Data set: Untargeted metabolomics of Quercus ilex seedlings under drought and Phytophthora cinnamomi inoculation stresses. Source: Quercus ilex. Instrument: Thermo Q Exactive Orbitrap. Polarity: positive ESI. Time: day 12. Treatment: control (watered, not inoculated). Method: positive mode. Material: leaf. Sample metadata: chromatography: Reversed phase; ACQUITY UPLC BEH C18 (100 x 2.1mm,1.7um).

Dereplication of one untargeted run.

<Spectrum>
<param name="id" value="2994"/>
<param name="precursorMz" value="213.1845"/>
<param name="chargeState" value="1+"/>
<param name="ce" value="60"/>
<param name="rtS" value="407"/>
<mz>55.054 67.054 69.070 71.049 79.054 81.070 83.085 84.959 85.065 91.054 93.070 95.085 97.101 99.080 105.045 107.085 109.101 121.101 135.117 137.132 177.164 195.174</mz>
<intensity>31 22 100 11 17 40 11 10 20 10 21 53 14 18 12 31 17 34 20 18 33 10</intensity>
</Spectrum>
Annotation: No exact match. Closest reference: FA 16:1 ([M+H]+ 255.2319), shifted by -42.0470 (-C3H6). Likely C13H24O2, observed as [M+H]+. Reads as C3H6 fewer (shorter chain). The formula is firmer than the structure.
Peak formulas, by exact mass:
- 195.174 C13H23O+
- 177.164 C13H21+
- 137.132 C10H17+
- 135.117 C10H15+
- 109.101 C8H13+
- 107.085 C8H11+
- 99.080 C6H11O+
- 97.101 C7H13+
- 95.085 C7H11+
- 93.070 C7H9+
- 91.054 C7H7+
- 85.065 C5H9O+
- 83.085 C6H11+
- 81.070 C6H9+
- 79.054 C6H7+
- 71.049 C4H7O+
- 69.070 C5H9+
- 67.054 C5H7+
- 55.054 C4H7+

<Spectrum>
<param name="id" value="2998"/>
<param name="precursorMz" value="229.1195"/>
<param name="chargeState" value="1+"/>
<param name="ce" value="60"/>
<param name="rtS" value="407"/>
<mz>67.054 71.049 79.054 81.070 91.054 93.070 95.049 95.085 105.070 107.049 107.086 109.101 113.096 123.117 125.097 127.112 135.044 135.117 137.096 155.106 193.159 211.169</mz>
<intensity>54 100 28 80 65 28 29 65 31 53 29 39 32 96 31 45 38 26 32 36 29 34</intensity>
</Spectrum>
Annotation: Ion formula C13H18NaO2+; adduct and structure open. Another ion of the same compound would help confirm this.
Peak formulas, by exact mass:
- 155.106 C9H15O2+
- 137.096 C9H13O+
- 135.117 C10H15+
- 135.044 C8H7O2+
- 127.112 C8H15O+
- 125.097 C8H13O+
- 123.117 C9H15+
- 113.096 C7H13O+
- 109.101 C8H13+
- 107.086 C8H11+
- 107.049 C7H7O+
- 105.070 C8H9+
- 95.085 C7H11+
- 95.049 C6H7O+
- 93.070 C7H9+
- 91.054 C7H7+
- 81.070 C6H9+
- 79.054 C6H7+
- 71.049 C4H7O+
- 67.054 C5H7+

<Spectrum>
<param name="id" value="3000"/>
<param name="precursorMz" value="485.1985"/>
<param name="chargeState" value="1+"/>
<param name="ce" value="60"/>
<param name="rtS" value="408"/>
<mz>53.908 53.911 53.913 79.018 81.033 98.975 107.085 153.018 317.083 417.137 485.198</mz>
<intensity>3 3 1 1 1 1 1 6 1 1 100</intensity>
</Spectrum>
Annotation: Ion formula C21H34NaO11+; adduct and structure open. Another ion of the same compound would help confirm this.
Peak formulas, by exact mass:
- 485.198 C21H34NaO11+ (precursor)
- 417.137 C16H26NaO11+
- 153.018 C7H5O4+
- 107.085 C8H11+
- 81.033 C5H5O+
- 79.018 C5H3O+

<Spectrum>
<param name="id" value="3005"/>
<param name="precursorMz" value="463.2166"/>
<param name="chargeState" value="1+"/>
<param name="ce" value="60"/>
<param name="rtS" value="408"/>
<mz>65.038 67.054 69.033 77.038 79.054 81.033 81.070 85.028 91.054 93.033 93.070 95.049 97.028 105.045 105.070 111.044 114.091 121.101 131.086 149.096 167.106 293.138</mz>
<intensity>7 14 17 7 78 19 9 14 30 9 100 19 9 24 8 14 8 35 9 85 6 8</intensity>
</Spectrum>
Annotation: Ion formula C21H35O11+; adduct and structure open.
Peak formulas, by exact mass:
- 167.106 C10H15O2+
- 149.096 C10H13O+
- 131.086 C10H11+
- 121.101 C9H13+
- 111.044 C6H7O2+
- 105.070 C8H9+
- 97.028 C5H5O2+
- 95.049 C6H7O+
- 93.070 C7H9+
- 93.033 C6H5O+
- 91.054 C7H7+
- 85.028 C4H5O2+
- 81.070 C6H9+
- 81.033 C5H5O+
- 79.054 C6H7+
- 77.038 C6H5+
- 69.033 C4H5O+
- 67.054 C5H7+
- 65.038 C5H5+

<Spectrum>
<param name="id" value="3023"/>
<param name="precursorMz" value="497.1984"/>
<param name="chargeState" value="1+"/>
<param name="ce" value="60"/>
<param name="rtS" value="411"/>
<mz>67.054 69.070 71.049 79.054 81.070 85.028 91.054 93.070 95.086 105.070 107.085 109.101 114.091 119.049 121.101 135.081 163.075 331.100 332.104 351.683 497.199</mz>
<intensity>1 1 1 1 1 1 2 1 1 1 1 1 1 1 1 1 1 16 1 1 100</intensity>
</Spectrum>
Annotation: Likely formula C22H34O11 ([M+Na]+, ion C22H34NaO11+).
Ranked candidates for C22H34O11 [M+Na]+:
- 7% Cc1cc(OC2OC(COC3OC(C)C(O)C(O)C3O)C(O)C(O)C2O)c(C(C)C)cc1O (in silico)
- 5% Cc1cc(OC2OC(CO)C(O)C(O)C2OC2OC(C)C(O)C(O)C2O)c(C(C)C)cc1O
- 88% none of these
Peak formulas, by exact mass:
- 497.199 C22H34NaO11+ (precursor)
- 331.100 C12H20NaO9+
- 163.075 C10H11O2+
- 135.081 C9H11O+
- 121.101 C9H13+
- 119.049 C8H7O+
- 109.101 C8H13+
- 107.085 C8H11+
- 105.070 C8H9+
- 95.086 C7H11+
- 93.070 C7H9+
- 91.054 C7H7+
- 85.028 C4H5O2+
- 81.070 C6H9+
- 79.054 C6H7+
- 71.049 C4H7O+
- 69.070 C5H9+
- 67.054 C5H7+

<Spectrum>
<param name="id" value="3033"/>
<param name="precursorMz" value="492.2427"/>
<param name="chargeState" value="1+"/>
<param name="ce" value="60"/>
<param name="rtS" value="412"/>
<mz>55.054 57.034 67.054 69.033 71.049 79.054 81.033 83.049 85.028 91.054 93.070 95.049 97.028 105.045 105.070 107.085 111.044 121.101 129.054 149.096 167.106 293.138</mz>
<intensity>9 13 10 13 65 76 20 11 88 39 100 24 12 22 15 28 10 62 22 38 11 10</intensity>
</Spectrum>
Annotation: Likely formula C22H34O11 ([M+NH4]+, ion C22H38NO11+).
Peak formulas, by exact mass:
- 167.106 C10H15O2+
- 149.096 C10H13O+
- 129.054 C6H9O3+
- 121.101 C9H13+
- 111.044 C6H7O2+
- 107.085 C8H11+
- 105.070 C8H9+
- 97.028 C5H5O2+
- 95.049 C6H7O+
- 93.070 C7H9+
- 91.054 C7H7+
- 85.028 C4H5O2+
- 83.049 C5H7O+
- 81.033 C5H5O+
- 79.054 C6H7+
- 71.049 C4H7O+
- 69.033 C4H5O+
- 67.054 C5H7+
- 57.034 C3H5O+
- 55.054 C4H7+

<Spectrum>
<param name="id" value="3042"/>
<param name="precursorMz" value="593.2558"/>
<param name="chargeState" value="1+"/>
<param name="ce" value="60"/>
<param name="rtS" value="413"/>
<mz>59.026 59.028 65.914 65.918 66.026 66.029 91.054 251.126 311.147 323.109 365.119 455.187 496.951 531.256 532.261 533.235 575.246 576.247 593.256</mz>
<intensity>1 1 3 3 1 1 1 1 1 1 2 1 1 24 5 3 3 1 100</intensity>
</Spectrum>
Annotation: Likely formula C28H42O12 ([M+Na]+, ion C28H42NaO12+).
Peak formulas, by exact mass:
- 593.256 C28H42NaO12+ (precursor)
- 575.246 C28H40NaO11+
- 533.235 C26H38NaO10+
- 531.256 C27H40NaO9+
- 365.119 C16H22NaO8+
- 311.147 C14H24NaO6+

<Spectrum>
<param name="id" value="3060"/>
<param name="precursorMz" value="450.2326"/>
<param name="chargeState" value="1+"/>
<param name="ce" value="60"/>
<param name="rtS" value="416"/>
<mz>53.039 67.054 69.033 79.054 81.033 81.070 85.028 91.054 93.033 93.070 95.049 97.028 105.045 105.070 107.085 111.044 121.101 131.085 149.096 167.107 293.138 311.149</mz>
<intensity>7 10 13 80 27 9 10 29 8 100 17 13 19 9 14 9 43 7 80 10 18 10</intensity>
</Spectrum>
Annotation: Likely formula C20H32O10 ([M+NH4]+, ion C20H36NO10+).
Ranked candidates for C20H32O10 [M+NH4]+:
- 11% C=CC(C)(O)CCC=C(C)C(=O)OCC1OC(OC(C)(C)C(=O)O)C(O)C(O)C1O
- 89% none of these
Peak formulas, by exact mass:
- 167.107 C10H15O2+
- 149.096 C10H13O+
- 131.085 C10H11+
- 121.101 C9H13+
- 111.044 C6H7O2+
- 107.085 C8H11+
- 105.070 C8H9+
- 97.028 C5H5O2+
- 95.049 C6H7O+
- 93.070 C7H9+
- 93.033 C6H5O+
- 91.054 C7H7+
- 85.028 C4H5O2+
- 81.070 C6H9+
- 81.033 C5H5O+
- 79.054 C6H7+
- 69.033 C4H5O+
- 67.054 C5H7+
- 53.039 C4H5+

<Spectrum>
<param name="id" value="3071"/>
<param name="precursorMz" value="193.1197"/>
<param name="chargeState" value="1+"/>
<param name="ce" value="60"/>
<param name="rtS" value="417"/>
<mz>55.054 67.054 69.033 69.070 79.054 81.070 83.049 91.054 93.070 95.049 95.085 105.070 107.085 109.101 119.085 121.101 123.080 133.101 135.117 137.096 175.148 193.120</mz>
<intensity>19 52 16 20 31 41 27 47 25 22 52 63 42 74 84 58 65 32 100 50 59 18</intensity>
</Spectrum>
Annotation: Ion formula C12H17O2+; adduct and structure open.
Peak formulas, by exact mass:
- 193.120 C12H17O2+ (precursor)
- 137.096 C9H13O+
- 135.117 C10H15+
- 133.101 C10H13+
- 123.080 C8H11O+
- 121.101 C9H13+
- 119.085 C9H11+
- 109.101 C8H13+
- 107.085 C8H11+
- 105.070 C8H9+
- 95.085 C7H11+
- 95.049 C6H7O+
- 93.070 C7H9+
- 91.054 C7H7+
- 83.049 C5H7O+
- 81.070 C6H9+
- 79.054 C6H7+
- 69.070 C5H9+
- 69.033 C4H5O+
- 67.054 C5H7+
- 55.054 C4H7+

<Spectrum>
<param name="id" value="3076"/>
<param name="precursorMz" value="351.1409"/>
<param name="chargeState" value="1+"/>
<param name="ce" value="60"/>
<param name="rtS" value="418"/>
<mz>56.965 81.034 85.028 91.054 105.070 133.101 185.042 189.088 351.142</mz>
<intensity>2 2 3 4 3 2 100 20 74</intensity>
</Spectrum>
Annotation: Ion formula C16H24NaO7+; adduct and structure open. May be an in-source fragment.
Peak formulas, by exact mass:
- 351.142 C16H24NaO7+ (precursor)
- 189.088 C10H14NaO2+
- 185.042 C6H10NaO5+
- 91.054 C7H7+

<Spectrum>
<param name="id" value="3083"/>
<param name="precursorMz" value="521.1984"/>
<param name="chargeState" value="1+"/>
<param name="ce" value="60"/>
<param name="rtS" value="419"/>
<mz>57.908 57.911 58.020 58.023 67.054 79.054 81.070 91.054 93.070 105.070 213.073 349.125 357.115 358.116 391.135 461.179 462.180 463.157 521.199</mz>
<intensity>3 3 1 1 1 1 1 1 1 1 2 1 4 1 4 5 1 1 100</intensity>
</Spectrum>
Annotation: Likely formula C24H34O11 ([M+Na]+, ion C24H34NaO11+).
Peak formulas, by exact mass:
- 521.199 C24H34NaO11+ (precursor)
- 463.157 C21H28NaO10+
- 461.179 C22H30NaO9+
- 391.135 C18H24NaO8+
- 357.115 C14H22NaO9+
- 349.125 C16H22NaO7+
- 213.073 C8H14NaO5+
- 105.070 C8H9+
- 93.070 C7H9+
- 91.054 C7H7+
- 81.070 C6H9+
- 79.054 C6H7+
- 67.054 C5H7+

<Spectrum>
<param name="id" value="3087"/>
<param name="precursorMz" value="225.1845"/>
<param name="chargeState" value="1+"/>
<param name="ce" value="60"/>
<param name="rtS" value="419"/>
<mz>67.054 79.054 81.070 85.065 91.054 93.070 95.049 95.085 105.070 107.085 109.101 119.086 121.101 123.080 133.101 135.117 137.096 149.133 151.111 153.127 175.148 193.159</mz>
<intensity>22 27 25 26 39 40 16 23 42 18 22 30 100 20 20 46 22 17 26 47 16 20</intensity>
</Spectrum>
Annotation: Likely formula C14H24O2 ([M+H]+, ion C14H25O2+).
Peak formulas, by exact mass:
- 193.159 C13H21O+
- 175.148 C13H19+
- 153.127 C10H17O+
- 151.111 C10H15O+
- 149.133 C11H17+
- 137.096 C9H13O+
- 135.117 C10H15+
- 123.080 C8H11O+
- 121.101 C9H13+
- 119.086 C9H11+
- 109.101 C8H13+
- 107.085 C8H11+
- 105.070 C8H9+
- 95.085 C7H11+
- 95.049 C6H7O+
- 93.070 C7H9+
- 91.054 C7H7+
- 85.065 C5H9O+
- 81.070 C6H9+
- 79.054 C6H7+
- 67.054 C5H7+

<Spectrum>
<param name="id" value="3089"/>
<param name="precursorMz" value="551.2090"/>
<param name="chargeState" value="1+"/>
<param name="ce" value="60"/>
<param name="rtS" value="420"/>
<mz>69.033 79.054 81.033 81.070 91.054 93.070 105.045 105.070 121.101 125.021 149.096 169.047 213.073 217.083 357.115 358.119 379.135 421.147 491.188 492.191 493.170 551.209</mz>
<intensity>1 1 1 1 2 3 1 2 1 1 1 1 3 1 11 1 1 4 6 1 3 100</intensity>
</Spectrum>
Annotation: Likely formula C25H36O12 ([M+Na]+, ion C25H36NaO12+).
Peak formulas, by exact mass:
- 551.209 C25H36NaO12+ (precursor)
- 491.188 C23H32NaO10+
- 421.147 C19H26NaO9+
- 357.115 C14H22NaO9+
- 217.083 C11H14NaO3+
- 213.073 C8H14NaO5+
- 169.047 C6H10NaO4+
- 149.096 C10H13O+
- 125.021 C4H6NaO3+
- 121.101 C9H13+
- 105.070 C8H9+
- 93.070 C7H9+
- 91.054 C7H7+
- 81.070 C6H9+
- 81.033 C5H5O+
- 79.054 C6H7+
- 69.033 C4H5O+

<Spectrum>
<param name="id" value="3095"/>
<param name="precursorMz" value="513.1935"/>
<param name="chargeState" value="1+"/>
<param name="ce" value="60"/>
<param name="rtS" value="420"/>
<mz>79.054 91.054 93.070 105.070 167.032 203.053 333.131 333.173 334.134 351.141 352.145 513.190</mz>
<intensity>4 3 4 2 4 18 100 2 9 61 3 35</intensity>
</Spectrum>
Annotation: Likely formula C22H34O12 ([M+Na]+, ion C22H34NaO12+).
Ranked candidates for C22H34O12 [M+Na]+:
- 13% C=C(C)C1CC=C(C(=O)OCC2OC(OC3(CO)OC(CO)C(O)C3O)C(O)C(O)C2O)CC1 (in silico)
- 3% CC(C)(OC1OC(CO)C(O)C(O)C1O)c1ccc(COC2OC(CO)C(O)C(O)C2O)cc1 (in silico)
- 84% none of these
Peak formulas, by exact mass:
- 513.190 C22H34NaO12+ (precursor)
- 351.141 C16H24NaO7+
- 333.131 C16H22NaO6+
- 203.053 C6H12NaO6+

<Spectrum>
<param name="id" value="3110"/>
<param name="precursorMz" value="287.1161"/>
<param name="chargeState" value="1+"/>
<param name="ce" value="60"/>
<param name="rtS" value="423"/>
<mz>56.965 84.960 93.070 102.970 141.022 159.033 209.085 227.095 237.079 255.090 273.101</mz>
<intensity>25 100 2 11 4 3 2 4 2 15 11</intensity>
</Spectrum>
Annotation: Not annotated.

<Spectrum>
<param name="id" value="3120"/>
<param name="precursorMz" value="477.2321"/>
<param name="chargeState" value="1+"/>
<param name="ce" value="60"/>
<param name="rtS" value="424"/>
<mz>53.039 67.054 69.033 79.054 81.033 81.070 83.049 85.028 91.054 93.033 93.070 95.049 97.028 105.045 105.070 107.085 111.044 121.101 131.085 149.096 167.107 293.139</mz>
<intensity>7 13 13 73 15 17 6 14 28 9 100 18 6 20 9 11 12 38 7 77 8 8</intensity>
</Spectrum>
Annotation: Ion formula C22H37O11+; adduct and structure open.
Peak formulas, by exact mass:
- 167.107 C10H15O2+
- 149.096 C10H13O+
- 131.085 C10H11+
- 121.101 C9H13+
- 111.044 C6H7O2+
- 107.085 C8H11+
- 105.070 C8H9+
- 97.028 C5H5O2+
- 95.049 C6H7O+
- 93.070 C7H9+
- 93.033 C6H5O+
- 91.054 C7H7+
- 85.028 C4H5O2+
- 83.049 C5H7O+
- 81.070 C6H9+
- 81.033 C5H5O+
- 79.054 C6H7+
- 69.033 C4H5O+
- 67.054 C5H7+
- 53.039 C4H5+

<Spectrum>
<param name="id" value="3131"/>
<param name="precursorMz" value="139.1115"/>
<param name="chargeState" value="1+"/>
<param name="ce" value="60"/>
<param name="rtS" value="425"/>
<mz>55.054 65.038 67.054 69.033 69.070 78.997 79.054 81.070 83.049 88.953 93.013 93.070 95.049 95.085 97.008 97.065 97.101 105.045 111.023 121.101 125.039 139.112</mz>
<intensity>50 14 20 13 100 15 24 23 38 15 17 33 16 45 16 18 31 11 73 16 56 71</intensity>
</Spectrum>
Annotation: Ion formula C9H15O+; adduct and structure open.
Peak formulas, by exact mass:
- 139.112 C9H15O+ (precursor)
- 121.101 C9H13+
- 97.101 C7H13+
- 97.065 C6H9O+
- 95.085 C7H11+
- 95.049 C6H7O+
- 93.070 C7H9+
- 83.049 C5H7O+
- 81.070 C6H9+
- 79.054 C6H7+
- 69.070 C5H9+
- 69.033 C4H5O+
- 67.054 C5H7+
- 65.038 C5H5+
- 55.054 C4H7+

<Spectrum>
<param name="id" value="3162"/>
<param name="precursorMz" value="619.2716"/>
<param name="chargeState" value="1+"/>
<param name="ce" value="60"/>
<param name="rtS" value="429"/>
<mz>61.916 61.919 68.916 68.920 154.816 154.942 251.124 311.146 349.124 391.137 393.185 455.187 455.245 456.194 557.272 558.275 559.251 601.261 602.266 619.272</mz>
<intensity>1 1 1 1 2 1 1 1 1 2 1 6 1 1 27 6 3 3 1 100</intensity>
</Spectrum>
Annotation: Likely formula C30H44O12 ([M+Na]+, ion C30H44NaO12+).
Peak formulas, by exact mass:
- 619.272 C30H44NaO12+ (precursor)
- 601.261 C30H42NaO11+
- 559.251 C28H40NaO10+
- 557.272 C29H42NaO9+
- 455.187 C20H32NaO10+
- 391.137 C20H23O8+

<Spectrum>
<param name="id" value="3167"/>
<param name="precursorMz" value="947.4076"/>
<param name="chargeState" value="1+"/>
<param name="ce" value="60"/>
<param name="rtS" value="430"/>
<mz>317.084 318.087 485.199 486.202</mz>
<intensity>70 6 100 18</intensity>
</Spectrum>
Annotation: No annotation.

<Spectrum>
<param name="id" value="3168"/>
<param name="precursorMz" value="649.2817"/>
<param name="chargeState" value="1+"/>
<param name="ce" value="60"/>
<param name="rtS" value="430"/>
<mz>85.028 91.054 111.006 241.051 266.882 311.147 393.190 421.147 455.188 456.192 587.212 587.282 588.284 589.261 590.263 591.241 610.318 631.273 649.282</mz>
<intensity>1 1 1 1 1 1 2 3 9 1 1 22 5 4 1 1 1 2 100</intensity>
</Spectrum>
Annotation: Likely formula C31H46O13 ([M+Na]+, ion C31H46NaO13+).
Peak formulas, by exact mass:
- 649.282 C31H46NaO13+ (precursor)
- 631.273 C31H44NaO12+
- 589.261 C29H42NaO11+
- 587.282 C30H44NaO10+
- 455.188 C20H32NaO10+
- 421.147 C19H26NaO9+
- 393.190 C21H29O7+
- 311.147 C14H24NaO6+

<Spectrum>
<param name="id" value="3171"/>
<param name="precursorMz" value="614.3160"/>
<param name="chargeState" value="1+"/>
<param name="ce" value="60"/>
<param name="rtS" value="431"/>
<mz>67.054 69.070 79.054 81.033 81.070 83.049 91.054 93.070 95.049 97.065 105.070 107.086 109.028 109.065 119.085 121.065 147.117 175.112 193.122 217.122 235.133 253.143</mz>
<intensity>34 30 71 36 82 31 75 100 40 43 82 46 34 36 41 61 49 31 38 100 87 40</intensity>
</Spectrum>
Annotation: Likely formula C30H44O12 ([M+NH4]+, ion C30H48NO12+).
Peak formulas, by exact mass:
- 253.143 C14H21O4+
- 235.133 C14H19O3+
- 217.122 C14H17O2+
- 193.122 C12H17O2+
- 175.112 C12H15O+
- 147.117 C11H15+
- 121.065 C8H9O+
- 119.085 C9H11+
- 109.065 C7H9O+
- 109.028 C6H5O2+
- 107.086 C8H11+
- 105.070 C8H9+
- 97.065 C6H9O+
- 95.049 C6H7O+
- 93.070 C7H9+
- 91.054 C7H7+
- 83.049 C5H7O+
- 81.070 C6H9+
- 81.033 C5H5O+
- 79.054 C6H7+
- 69.070 C5H9+
- 67.054 C5H7+

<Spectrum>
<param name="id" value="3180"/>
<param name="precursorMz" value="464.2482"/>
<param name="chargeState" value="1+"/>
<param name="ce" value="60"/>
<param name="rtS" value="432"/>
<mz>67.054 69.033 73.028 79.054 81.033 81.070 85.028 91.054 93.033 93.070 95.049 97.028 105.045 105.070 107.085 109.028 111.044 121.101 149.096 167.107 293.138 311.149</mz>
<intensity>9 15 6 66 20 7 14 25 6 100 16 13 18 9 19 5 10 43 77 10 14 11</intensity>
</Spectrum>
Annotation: Likely formula C21H34O10 ([M+NH4]+, ion C21H38NO10+).
Peak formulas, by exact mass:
- 167.107 C10H15O2+
- 149.096 C10H13O+
- 121.101 C9H13+
- 111.044 C6H7O2+
- 109.028 C6H5O2+
- 107.085 C8H11+
- 105.070 C8H9+
- 97.028 C5H5O2+
- 95.049 C6H7O+
- 93.070 C7H9+
- 93.033 C6H5O+
- 91.054 C7H7+
- 85.028 C4H5O2+
- 81.070 C6H9+
- 81.033 C5H5O+
- 79.054 C6H7+
- 73.028 C3H5O2+
- 69.033 C4H5O+
- 67.054 C5H7+

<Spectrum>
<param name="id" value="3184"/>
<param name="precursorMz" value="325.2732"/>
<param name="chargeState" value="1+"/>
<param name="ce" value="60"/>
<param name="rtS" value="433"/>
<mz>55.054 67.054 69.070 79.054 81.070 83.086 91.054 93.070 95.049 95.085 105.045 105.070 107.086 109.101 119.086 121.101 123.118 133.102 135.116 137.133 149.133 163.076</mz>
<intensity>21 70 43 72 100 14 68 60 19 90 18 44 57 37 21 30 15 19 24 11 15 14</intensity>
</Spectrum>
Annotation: Ion formula C20H37O3+; adduct and structure open.
Peak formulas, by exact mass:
- 149.133 C11H17+
- 137.133 C10H17+
- 135.116 C10H15+
- 133.102 C10H13+
- 123.118 C9H15+
- 121.101 C9H13+
- 119.086 C9H11+
- 109.101 C8H13+
- 107.086 C8H11+
- 105.070 C8H9+
- 95.085 C7H11+
- 95.049 C6H7O+
- 93.070 C7H9+
- 91.054 C7H7+
- 83.086 C6H11+
- 81.070 C6H9+
- 79.054 C6H7+
- 69.070 C5H9+
- 67.054 C5H7+
- 55.054 C4H7+

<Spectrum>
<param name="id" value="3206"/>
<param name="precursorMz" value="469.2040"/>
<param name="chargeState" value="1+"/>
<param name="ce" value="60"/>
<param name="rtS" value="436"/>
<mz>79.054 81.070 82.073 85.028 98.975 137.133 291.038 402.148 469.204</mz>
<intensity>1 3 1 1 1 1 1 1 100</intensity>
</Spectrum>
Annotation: Likely formula C21H34O10 ([M+Na]+, ion C21H34NaO10+). Another ion of the same compound would help confirm this.
Peak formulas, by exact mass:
- 469.204 C21H34NaO10+ (precursor)
- 137.133 C10H17+
- 85.028 C4H5O2+
- 81.070 C6H9+
- 79.054 C6H7+

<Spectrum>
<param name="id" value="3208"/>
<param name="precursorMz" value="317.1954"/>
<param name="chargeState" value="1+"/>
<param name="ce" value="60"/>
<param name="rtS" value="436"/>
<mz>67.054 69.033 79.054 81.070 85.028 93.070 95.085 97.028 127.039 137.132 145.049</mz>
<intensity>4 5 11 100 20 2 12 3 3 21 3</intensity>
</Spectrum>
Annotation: Likely formula C16H28O6 ([M+H]+, ion C16H29O6+).
Peak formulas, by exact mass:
- 137.132 C10H17+
- 95.085 C7H11+
- 85.028 C4H5O2+
- 81.070 C6H9+
- 79.054 C6H7+
- 69.033 C4H5O+
